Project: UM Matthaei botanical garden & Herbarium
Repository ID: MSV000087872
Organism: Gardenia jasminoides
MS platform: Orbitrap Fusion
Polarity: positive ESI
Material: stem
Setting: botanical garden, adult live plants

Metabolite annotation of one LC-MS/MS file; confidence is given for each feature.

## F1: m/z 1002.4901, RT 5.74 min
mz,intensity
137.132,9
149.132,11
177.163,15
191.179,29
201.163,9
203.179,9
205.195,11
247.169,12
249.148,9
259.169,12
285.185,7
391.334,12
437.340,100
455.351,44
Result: Assigned ions: 455.351 C30H47O3+, 437.340 C30H45O2+, 191.179 C14H23+. C48H76NO21+; most likely C48H72O21 as [M+NH4]+. No structure assigned.

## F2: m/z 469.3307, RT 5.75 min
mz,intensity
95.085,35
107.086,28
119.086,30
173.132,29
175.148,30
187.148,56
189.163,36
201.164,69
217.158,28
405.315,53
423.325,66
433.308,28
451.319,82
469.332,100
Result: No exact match. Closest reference: Asiatic Acid, CC1CCC2(C(=O)O)CCC3(C)C(=CCC4C5(C)CC(O)C(O)C(C)(CO)C5CCC43C)C2C1C ([M+H-H2O]+ 471.3469), shifted by -2.0157 (-H2). Ion formula C30H45O4+. The scaffold is a hypothesis.

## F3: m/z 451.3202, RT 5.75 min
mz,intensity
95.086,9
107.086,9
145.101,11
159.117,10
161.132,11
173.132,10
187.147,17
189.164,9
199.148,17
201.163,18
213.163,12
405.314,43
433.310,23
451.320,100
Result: Ion formula C30H43O3+; adduct and structure open. Likely class: Prenol lipids.

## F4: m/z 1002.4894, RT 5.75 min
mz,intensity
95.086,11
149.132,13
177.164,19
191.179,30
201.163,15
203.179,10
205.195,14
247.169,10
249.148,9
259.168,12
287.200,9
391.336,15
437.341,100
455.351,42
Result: C48H76NO21+; most likely C48H72O21 as [M+NH4]+. No structure assigned.

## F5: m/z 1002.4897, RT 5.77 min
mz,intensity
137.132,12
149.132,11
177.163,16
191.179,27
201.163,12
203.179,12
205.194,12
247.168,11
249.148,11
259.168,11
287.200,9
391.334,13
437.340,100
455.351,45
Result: C48H76NO21+; most likely C48H72O21 as [M+NH4]+. No structure assigned.

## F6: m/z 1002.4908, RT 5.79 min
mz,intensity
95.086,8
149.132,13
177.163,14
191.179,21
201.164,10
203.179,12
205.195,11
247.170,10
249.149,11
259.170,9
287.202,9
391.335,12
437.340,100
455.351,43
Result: Fragments: 455.351 C30H47O3+, 437.340 C30H45O2+, 391.335 C29H43+, 191.179 C14H23+, 177.163 C13H21+, 149.132 C11H17+. C48H76NO21+; most likely C48H72O21 as [M+NH4]+. No structure assigned.

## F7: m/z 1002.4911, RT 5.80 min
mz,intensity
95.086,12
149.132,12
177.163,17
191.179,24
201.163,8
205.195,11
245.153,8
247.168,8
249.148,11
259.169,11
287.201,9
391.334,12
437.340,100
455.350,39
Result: C48H76NO21+; most likely C48H72O21 as [M+NH4]+. No structure assigned.

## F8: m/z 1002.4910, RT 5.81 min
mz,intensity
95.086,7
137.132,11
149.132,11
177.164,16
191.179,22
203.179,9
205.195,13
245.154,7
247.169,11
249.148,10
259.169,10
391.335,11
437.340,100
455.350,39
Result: Fragments: 455.350 C30H47O3+, 437.340 C30H45O2+. C48H76NO21+; most likely C48H72O21 as [M+NH4]+. No structure assigned.

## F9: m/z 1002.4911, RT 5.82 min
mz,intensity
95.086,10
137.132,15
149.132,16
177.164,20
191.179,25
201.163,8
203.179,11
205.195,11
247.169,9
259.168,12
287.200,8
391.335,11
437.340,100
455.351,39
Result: C48H76NO21+; most likely C48H72O21 as [M+NH4]+. No structure assigned.

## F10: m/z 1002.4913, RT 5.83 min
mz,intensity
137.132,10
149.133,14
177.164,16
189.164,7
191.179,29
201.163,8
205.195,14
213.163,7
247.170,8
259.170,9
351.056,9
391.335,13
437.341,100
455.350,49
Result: C48H76NO21+; most likely C48H72O21 as [M+NH4]+. No structure assigned.

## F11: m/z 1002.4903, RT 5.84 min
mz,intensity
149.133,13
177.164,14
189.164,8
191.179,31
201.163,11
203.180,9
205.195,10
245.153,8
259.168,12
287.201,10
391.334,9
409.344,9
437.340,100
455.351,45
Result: C48H76NO21+; most likely C48H72O21 as [M+NH4]+. No structure assigned.

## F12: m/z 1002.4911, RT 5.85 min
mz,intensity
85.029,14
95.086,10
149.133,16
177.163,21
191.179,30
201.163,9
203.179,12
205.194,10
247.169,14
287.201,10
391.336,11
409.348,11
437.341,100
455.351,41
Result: C48H76NO21+; most likely C48H72O21 as [M+NH4]+. No structure assigned.

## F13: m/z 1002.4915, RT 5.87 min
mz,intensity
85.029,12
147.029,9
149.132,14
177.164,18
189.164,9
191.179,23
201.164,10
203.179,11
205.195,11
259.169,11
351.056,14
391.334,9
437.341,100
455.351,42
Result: Fragments: 455.351 C30H47O3+, 437.341 C30H45O2+, 351.056 C12H15O12+, 191.179 C14H23+, 177.164 C13H21+, 149.132 C11H17+. C48H76NO21+; most likely C48H72O21 as [M+NH4]+. No structure assigned.

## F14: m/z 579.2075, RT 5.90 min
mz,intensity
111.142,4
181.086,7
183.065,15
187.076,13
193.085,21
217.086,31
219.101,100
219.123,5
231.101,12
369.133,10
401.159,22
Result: Ion formula C28H35O13+; adduct and structure open. Likely class: Lignan glycosides.

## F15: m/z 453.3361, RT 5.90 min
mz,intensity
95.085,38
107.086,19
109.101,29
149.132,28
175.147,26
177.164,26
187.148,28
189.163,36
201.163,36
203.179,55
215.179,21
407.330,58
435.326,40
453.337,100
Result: Ion formula C30H45O3+; adduct and structure open. Likely class: Prenol lipids.

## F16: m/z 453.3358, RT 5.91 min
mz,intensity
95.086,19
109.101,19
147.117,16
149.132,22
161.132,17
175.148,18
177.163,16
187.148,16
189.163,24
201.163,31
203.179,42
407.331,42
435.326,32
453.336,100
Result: Ion formula C30H45O3+; adduct and structure open. Likely class: Prenol lipids. Possibly formed in the source.

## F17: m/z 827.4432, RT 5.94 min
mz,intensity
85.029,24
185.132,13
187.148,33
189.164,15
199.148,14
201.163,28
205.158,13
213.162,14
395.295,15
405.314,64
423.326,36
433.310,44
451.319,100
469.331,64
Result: C42H67O16+; most likely C42H66O16 as [M+H]+. No structure assigned.

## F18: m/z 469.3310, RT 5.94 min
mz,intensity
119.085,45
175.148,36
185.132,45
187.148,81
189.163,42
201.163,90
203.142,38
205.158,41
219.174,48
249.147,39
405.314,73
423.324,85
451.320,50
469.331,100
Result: Peaks explained: 451.320 C30H43O3+, 405.314 C29H41O+, 201.163 C15H21+, 187.148 C14H19+. Level 3: related to the [M+H]+ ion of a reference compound, C=C(C)C1CCC2(C(=O)O)CCC3(C)C(CCC4C5(C)CCC(=O)C(C)(C)C5C(O)CC43C)C12, with -H2 (-2.0157 Da). So [M+H]+ of C30H44O4. Likely change: two fewer hydrogens (one more ring or double bond). Treat the relationship as a lead only. May be an in-source fragment of F17.

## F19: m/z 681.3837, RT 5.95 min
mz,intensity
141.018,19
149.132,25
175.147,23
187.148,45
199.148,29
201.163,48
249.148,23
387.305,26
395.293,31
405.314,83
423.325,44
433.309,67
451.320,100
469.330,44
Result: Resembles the [M+H]+ spectrum of 3-(Hexopyranosyloxy)-2,6,23-trihydroxyolean-12-en-28-oic acid (CC1(C)CCC2(C(=O)O)CCC3(C)C(=CCC4C5(C)CC(O)C(OC6OC(CO)C(O)C(O)C6O)C(C)(CO)C5C(O)CC43C)C2C1, m/z 667.4052); the precursor differs by +O -H2. Formula C36H56O12, [M+H]+. The scaffold is a hypothesis.

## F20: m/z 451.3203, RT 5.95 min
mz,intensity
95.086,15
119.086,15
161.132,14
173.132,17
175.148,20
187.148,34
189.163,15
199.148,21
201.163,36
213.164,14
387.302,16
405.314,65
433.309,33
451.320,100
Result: Main product ions: 433.309 C30H41O2+, 405.314 C29H41O+, 201.163 C15H21+, 187.148 C14H19+. Ion formula C30H43O3+; adduct and structure open. Likely class: Prenol lipids.

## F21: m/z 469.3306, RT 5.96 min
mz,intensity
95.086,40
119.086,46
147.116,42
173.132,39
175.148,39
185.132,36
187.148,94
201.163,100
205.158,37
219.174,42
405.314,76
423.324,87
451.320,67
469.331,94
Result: Level 3: related to the [M+H]+ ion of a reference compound, C=C(C)C1CCC2(C(=O)O)CCC3(C)C(CCC4C5(C)CCC(=O)C(C)(C)C5C(O)CC43C)C12, with -H2 (-2.0157 Da). Likely C30H44O4, observed as [M+H]+. Likely change: two fewer hydrogens (one more ring or double bond). The scaffold is a hypothesis. Possibly an in-source product of F17.

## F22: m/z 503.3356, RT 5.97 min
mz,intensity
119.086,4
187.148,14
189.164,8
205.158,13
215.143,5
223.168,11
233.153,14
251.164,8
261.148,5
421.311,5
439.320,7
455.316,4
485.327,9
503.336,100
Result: Assigned ions: 233.153 C15H21O2+, 223.168 C14H23O2+, 205.158 C14H21O+, 187.148 C14H19+. Ion formula C30H47O6+; adduct and structure open. Likely class: Prenol lipids.

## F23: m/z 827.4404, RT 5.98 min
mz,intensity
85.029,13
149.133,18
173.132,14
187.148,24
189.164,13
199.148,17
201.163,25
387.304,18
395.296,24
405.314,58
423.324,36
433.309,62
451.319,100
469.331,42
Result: C42H67O16+; most likely C42H66O16 as [M+H]+. No structure assigned.

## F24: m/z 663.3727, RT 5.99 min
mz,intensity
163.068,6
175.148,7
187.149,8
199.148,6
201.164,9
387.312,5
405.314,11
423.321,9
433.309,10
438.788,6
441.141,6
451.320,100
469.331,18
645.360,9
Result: Ion formula C36H55O11+; adduct and structure open.
Structure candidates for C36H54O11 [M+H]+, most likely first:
- CC1(C)CCC2(C(=O)O)C(O)CC3(C)C(=CCC4C5(C)CCC(OC6OC(C(=O)O)C(O)C(O)C6O)C(C)(C=O)C5CCC43C)C2C1 (0.19)
- CC1CCC2(C(=O)O)CCC3(C)C(=CCC4C5(C)CCC(OC6OC(C(=O)O)C(O)C(O)C6O)C(C)(C=O)C5CCC43C)C2C1(C)O (0.09)
- something else (0.72)

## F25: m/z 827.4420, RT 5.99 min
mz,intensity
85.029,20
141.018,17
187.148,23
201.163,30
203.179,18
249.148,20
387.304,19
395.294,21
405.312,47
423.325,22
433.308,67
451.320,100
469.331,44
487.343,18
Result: C42H67O16+; most likely C42H66O16 as [M+H]+. No structure assigned.

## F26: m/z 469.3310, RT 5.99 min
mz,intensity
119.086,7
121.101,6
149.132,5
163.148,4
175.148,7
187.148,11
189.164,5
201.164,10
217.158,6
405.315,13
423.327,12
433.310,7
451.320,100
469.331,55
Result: Ion formula C30H45O4+; adduct and structure open. Likely class: Prenol lipids.

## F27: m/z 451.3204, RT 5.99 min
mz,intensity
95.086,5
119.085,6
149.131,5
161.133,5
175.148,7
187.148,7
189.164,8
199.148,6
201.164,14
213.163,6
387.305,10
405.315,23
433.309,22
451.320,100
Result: Ion formula C30H43O3+; adduct and structure open. Likely class: Prenol lipids.

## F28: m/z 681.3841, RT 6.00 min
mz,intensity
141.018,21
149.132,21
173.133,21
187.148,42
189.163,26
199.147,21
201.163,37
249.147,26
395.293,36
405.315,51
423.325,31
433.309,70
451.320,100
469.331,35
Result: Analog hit: 3-(Hexopyranosyloxy)-2,6,23-trihydroxyolean-12-en-28-oic acid | CC1(C)CCC2(C(=O)O)CCC3(C)C(=CCC4C5(C)CC(O)C(OC6OC(CO)C(O)C(O)C6O)C(C)(CO)C5C(O)CC43C)C2C1 | [M+H]+ | delta +13.9793 | +O -H2. So [M+H]+ of C36H56O12. The link is tentative.

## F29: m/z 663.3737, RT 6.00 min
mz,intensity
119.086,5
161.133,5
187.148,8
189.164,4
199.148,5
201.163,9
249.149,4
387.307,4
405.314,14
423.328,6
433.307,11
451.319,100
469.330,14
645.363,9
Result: Fragments: 469.330 C30H45O4+, 451.319 C30H43O3+, 405.314 C29H41O+. Ion formula C36H55O11+; adduct and structure open.

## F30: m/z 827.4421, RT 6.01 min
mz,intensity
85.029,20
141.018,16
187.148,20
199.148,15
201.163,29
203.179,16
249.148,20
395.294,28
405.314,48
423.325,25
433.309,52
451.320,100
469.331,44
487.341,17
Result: C42H67O16+; most likely C42H66O16 as [M+H]+. No structure assigned.

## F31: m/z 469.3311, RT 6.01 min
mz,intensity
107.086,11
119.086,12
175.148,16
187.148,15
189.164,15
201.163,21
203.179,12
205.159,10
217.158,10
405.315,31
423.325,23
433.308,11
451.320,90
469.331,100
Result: Fragments: 451.320 C30H43O3+, 405.315 C29H41O+. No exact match. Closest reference: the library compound, C=C(C)C1CCC2(C(=O)O)CCC3(C)C(CCC4C5(C)CCC(=O)C(C)(C)C5C(O)CC43C)C12 ([M+H]+ 471.3469), shifted by -2.0157 (-H2). So [M+H]+ of C30H44O4. The link is tentative. May be an in-source fragment of F25.

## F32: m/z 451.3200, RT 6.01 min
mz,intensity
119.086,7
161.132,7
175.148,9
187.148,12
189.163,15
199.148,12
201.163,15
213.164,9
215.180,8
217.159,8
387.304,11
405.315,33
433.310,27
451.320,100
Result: Losses: H2O (water) to 433.310, CH2O2 (formic acid (or H2O + CO)) to 405.315. C30H42O3, [M+H]+: Dysolenticin B or an isomer (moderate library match). CC(C)=CC1C=C(C2CCC3(C)C4=CCC5C(C)(C)C(=O)CCC5(C)C4CCC23C)C(=O)O1. (Lipids and lipid-like molecules > Prenol lipids) May be an in-source fragment of F26.

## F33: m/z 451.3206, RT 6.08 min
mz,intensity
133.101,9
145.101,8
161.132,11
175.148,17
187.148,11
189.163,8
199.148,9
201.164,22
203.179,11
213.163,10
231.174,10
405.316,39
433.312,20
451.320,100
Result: Fragments: 405.316 C29H41O+, 203.179 C15H23+, 201.164 C15H21+, 187.148 C14H19+, 175.148 C13H19+, 161.132 C12H17+. Ion formula C30H43O3+; adduct and structure open. Likely class: Prenol lipids.
